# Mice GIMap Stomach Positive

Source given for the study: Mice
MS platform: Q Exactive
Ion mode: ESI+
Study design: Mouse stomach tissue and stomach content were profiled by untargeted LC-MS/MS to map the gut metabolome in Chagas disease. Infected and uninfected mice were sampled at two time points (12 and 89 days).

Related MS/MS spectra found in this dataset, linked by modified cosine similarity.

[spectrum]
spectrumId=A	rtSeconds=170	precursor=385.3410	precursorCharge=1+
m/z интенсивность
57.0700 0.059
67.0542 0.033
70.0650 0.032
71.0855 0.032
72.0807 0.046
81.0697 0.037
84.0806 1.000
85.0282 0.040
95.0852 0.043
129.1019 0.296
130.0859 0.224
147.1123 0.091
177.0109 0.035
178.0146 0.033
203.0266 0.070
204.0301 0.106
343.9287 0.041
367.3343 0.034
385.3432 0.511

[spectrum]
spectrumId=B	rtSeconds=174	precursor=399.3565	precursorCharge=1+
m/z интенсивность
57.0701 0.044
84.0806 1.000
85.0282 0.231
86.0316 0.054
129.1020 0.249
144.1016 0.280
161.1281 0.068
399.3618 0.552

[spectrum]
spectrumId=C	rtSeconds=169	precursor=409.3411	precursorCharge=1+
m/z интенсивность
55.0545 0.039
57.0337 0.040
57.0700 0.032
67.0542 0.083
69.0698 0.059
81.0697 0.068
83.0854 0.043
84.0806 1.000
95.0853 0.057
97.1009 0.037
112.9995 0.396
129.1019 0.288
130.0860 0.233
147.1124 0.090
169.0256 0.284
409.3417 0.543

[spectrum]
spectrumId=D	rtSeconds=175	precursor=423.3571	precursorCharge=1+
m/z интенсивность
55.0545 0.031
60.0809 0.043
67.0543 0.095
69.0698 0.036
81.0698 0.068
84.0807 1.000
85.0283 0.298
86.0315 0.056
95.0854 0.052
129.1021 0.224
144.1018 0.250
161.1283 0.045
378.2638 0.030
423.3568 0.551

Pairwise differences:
D - C: 14.0160 (+CH2)
C - A: 24.0002 (+C2)
D - B: 24.0007 (+C2)

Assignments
C: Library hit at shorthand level: FA 18:2 amide of lysine | C24H44N2O3 | [M+H]+. The chain is known only by its carbons and double bonds.
D: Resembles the [M+H]+ spectrum of FA 18:2 amide of lysine (m/z 409.3425); the precursor differs by +CH2. 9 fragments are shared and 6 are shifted. Likely C25H46N2O3, observed as [M+H]+. Treat the relationship as a lead only.
A: [M+H]+ of C22H44N2O3. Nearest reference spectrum Lys-C16:0, CCCCCCCCCCCCCCCC(=O)NC(CCCCN)C(=O)O; the fit is partial, so an isomer is as likely. The spectrum does not separate it from CCCCCCCCCCCCCCCC(=O)NCCCCC(N)C(=O)O.
B: Peaks explained: 144.1016 C7H14NO2+, 84.0806 C5H10N+. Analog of Lys-C16:0 (CCCCCCCCCCCCCCCC(=O)NC(CCCCN)C(=O)O); mass difference +14.0157, +CH2. 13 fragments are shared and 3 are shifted. So [M+H]+ of C23H46N2O3. Suggests one more CH2 (methylated form or homolog). The link is tentative.
